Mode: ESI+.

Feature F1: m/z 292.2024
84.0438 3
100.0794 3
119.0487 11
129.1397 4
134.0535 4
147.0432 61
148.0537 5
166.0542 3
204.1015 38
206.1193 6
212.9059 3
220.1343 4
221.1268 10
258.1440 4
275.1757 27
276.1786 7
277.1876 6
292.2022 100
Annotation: Ion formula probably C16H26N3O2+. Eluted at 32 s.
Peaks: 84.0438 C4H6NO+; 119.0487 C8H7O+; 129.1397 C7H17N2+; 147.0432 C9H7O2+; 204.1015 C12H14NO2+ (C4H12N2 lost); 206.1193 C12H16NO2+ (C4H10N2 lost); 220.1343 C13H18NO2+ (C3H8N2 lost); 221.1268 C12H17N2O2+ (C4H9N lost); 275.1757 C16H23N2O2+ (NH3 lost); 292.2022 precursor
Possible structures for C16H25N3O2 [M+H]+ (probability): NCCCCNCCCNC(=O)C=Cc1ccc(O)cc1 (in silico) 0.09; p-Coumaroyl spermidine, NCCCNCCCCNC(=O)C=Cc1ccc(O)cc1 0.06; NCCCCNCCCNC(=O)C=Cc1cccc(O)c1 (in silico) 0.03; none of these 0.82

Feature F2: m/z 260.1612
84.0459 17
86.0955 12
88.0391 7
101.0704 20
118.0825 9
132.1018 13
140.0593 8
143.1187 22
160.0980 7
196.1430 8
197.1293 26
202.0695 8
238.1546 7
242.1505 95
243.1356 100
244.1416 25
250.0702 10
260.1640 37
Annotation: C11H22N3O4+; most likely C11H21N3O4 as [M+H]+. No structure assigned. Eluted at 39 s.
Peaks: 84.0459 C4H6NO+; 86.0955 C5H12N+; 88.0391 C3H6NO2+; 101.0704 C4H9N2O+; 132.1018 C6H14NO2+; 143.1187 C7H15N2O+; 160.0980 C7H14NO3+; 196.1430 C10H18N3O+ (CH2O2 + H2O lost); 197.1293 C10H17N2O2+ (CH5NO2 lost); 242.1505 C11H20N3O3+ (H2O lost); 243.1356 C11H19N2O4+ (NH3 lost)

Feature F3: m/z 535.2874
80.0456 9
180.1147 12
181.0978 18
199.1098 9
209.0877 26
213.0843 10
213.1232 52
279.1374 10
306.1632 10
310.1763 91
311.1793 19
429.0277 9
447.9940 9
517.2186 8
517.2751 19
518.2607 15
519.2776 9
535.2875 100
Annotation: Ion C20H39N8O9+; neutral C20H38N8O9, RDBE 6; structure open. Eluted at 41 s.
Peaks: 181.0978 C9H13N2O2+; 213.1232 C10H17N2O3+; 306.1632 C12H24N3O6+; 310.1763 C15H24N3O4+; 517.2751 C20H37N8O8+ (H2O lost); 518.2607 C20H36N7O9+ (NH3 lost); 535.2875 precursor

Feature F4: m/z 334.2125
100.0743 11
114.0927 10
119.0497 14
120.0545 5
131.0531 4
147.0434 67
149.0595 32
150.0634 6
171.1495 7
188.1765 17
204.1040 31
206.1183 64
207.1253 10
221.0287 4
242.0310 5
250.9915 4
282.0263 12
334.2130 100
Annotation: C18H28N3O3+; most likely C18H27N3O3 as [M+H]+. No structure assigned. Eluted at 88 s.
Peaks: 100.0743 C5H10NO+; 114.0927 C6H12NO+; 119.0497 C8H7O+; 147.0434 C9H7O2+; 149.0595 C9H9O2+; 171.1495 C9H19N2O+; 188.1765 C9H22N3O+; 206.1183 C12H16NO2+; 334.2130 precursor
Possible structures for C18H27N3O3 [M+H]+ (probability): CC(=O)NCCCNCCCCNC(=O)C=Cc1ccc(O)cc1 (in silico) 0.12; CC(=O)NCCCCNCCCNC(=O)C=Cc1ccc(O)cc1 (in silico) 0.07; none of these 0.81

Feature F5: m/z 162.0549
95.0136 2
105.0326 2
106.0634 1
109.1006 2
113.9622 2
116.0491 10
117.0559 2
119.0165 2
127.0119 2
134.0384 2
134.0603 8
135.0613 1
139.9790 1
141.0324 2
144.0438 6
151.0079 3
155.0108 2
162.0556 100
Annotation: Composition C9H8NO2+; not identified further. May be an in-source fragment. Eluted at 89 s.
Peaks: 95.0136 C5H3O2+ (C4H5N lost); 105.0326 C7H5O+ (C2H3NO lost); 116.0491 C8H6N+ (CH2O2 lost); 134.0603 C8H8NO+ (CO lost); 144.0438 C9H6NO+ (H2O lost); 162.0556 precursor

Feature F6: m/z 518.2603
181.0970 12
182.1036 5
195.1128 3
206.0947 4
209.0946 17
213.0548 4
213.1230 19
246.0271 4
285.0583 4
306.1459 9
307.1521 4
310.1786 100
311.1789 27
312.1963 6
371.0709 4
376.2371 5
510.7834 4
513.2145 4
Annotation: C25H36N5O7+; most likely C25H35N5O7 as [M+H]+. No structure assigned. Eluted at 125 s.
Peaks: 181.0970 C9H13N2O2+; 206.0947 C15H12N+; 213.1230 C10H17N2O3+; 306.1459 C15H20N3O4+; 312.1963 C20H26NO2+
Possible structures for C25H35N5O7 [M+H]+ (probability): O=C1CCC(C(=O)N2CCCC2C(=O)N2CCCC2C(=O)N2CCCC2C(=O)N2CCCC2C(=O)O)N1 (in silico) 0.18; none of these 0.82

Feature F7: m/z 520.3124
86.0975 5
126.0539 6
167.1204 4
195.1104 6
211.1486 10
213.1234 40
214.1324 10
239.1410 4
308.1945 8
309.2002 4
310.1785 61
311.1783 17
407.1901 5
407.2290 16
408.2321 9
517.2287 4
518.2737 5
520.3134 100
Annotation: C26H42N5O6+; most likely C26H41N5O6 as [M+H]+. No structure assigned. Eluted at 140 s.
Peaks: 86.0975 C5H12N+; 211.1486 C16H19+; 213.1234 C10H17N2O3+; 214.1324 C13H16N3+; 407.1901 C19H27N4O6+; 407.2290 C20H31N4O5+; 408.2321 C24H30N3O3+; 520.3134 precursor
Possible structures for C26H41N5O6 [M+H]+ (probability): CCC(C)C(N)C(=O)N1CCCC1C(=O)N1CCCC1C(=O)N1CCCC1C(=O)N1CCCC1C(=O)O (in silico) 0.12; CC(C)CC(N)C(=O)N1CCCC1C(=O)N1CCCC1C(=O)N1CCCC1C(=O)N1CCCC1C(=O)O (in silico) 0.08; none of these 0.80

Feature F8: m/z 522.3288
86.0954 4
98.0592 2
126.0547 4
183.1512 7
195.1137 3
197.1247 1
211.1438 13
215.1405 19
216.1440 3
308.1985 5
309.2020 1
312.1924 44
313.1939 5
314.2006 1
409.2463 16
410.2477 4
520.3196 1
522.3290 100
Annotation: C26H44N5O6+; most likely C26H43N5O6 as [M+H]+. No structure assigned. Eluted at 150 s.
Peaks: 86.0954 C5H12N+; 98.0592 C5H8NO+; 126.0547 C6H8NO2+; 195.1137 C10H15N2O2+; 211.1438 C11H19N2O2+; 215.1405 C10H19N2O3+; 308.1985 C16H26N3O3+; 312.1924 C15H26N3O4+; 522.3290 precursor
Possible structures for C26H43N5O6 [M+H]+ (probability): CCC(C)C(N)C(=O)N1CCCC1C(=O)N1CCCC1C(=O)N1CCCC1C(=O)NC(C(=O)O)C(C)C (in silico) 0.08; CC(C)CC(N)C(=O)N1CCCC1C(=O)N1CCCC1C(=O)N1CCCC1C(=O)NC(C(=O)O)C(C)C (in silico) 0.08; none of these 0.84

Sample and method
Sample origin: Homo sapiens
Instrument: impact
Study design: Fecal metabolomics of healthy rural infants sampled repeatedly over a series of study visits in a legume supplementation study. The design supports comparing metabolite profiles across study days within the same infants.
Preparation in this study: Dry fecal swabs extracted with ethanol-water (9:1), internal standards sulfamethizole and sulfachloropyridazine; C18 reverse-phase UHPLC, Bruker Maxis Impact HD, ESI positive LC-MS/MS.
This injection: extract: ethanol-water (9:1); material: feces; method: C18 reverse phase, ESI positive, Maxis Impact HD; clinical group: healthy; time: day 18
Project: Malawi Legume Study
